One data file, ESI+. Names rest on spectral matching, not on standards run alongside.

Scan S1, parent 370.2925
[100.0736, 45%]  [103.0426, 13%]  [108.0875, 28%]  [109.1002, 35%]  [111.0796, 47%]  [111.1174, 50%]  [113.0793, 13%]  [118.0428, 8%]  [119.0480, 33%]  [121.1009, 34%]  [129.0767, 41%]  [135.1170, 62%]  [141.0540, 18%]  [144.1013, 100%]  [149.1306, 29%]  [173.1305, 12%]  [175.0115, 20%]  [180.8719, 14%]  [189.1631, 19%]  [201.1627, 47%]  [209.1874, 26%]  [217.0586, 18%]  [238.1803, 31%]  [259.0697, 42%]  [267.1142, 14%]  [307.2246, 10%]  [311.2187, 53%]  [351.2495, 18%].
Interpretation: The ion is C21H40NO4+. Observed at 7.3 min. Collision energy 27.
Peaks: 109.1002: C8H13+ | 111.0796: C7H11O+ | 119.0480: C8H7O+ | 121.1009: C9H13+ | 141.0540: C7H9O3+ | 144.1013: C7H14NO2+ | 149.1306: C11H17+ | 173.1305: C13H17+ | 189.1631: C14H21+ | 201.1627: C15H21+ | 209.1874: C14H25O+ | 307.2246: C19H31O3+ loss of C2H9NO | 311.2187: C18H31O4+ loss of C3H9N

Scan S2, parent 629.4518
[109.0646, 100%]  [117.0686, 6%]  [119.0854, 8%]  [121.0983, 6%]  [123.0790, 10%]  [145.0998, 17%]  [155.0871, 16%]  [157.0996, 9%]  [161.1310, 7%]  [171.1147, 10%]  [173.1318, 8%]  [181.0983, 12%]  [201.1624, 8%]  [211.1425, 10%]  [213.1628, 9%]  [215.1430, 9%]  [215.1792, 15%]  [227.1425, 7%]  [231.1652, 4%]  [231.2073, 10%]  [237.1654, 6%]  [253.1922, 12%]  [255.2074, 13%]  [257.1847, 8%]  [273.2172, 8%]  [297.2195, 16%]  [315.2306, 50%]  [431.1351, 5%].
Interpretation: The ion is C42H61O4+. Class: Steroids and steroid derivatives. Observed at 7.3 min. Collision energy 48.
Peaks: 109.0646: C7H9O+ | 117.0686: C9H9+ | 119.0854: C9H11+ | 123.0790: C8H11O+ | 145.0998: C11H13+ | 157.0996: C12H13+ | 161.1310: C12H17+ | 171.1147: C13H15+ | 173.1318: C13H17+ | 201.1624: C15H21+ | 213.1628: C16H21+ | 227.1425: C16H19O+ | 253.1922: C19H25+ | 297.2195: C21H29O+ | 315.2306: C21H31O2+

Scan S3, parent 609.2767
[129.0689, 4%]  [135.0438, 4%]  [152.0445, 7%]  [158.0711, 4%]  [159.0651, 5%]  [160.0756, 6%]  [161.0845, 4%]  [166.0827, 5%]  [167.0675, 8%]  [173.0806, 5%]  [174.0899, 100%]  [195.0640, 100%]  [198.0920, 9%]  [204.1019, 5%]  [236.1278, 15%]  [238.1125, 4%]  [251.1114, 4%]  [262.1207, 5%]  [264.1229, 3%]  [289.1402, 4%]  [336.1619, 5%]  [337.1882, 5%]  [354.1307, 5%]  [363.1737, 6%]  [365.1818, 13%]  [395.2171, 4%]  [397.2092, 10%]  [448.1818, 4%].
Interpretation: Level 3: C33H40N2O9 | [M+H]+ | Reserpine or isomer | COC(=O)C1C2CC3c4[nH]c5cc(OC)ccc5c4CCN3CC2CC(OC(=O)c2cc(OC)c(OC)c(OC)c2)C1OC. Compound class: Alkaloids and derivatives / Yohimbine alkaloids. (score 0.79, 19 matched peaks). Observed at 7.4 min. Collision energy 46.
Peaks: 159.0651: C7H11O4+ | 174.0899: C11H12NO+ | 195.0640: C10H11O4+ | 236.1278: C13H18NO3+ | 262.1207: C18H16NO+ | 336.1619: C14H26NO8+ | 365.1818: C22H25N2O3+ | 397.2092: C23H29N2O4+

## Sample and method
Species: Homo sapiens
Instrument: Agilent 6550 QTOF
Method: RPLC positive mode
Material: follicular fluid
Sample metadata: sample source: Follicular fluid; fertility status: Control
Project: Dysregulated Follicular Fluid Metabolism in Women with Unexplained Infertility
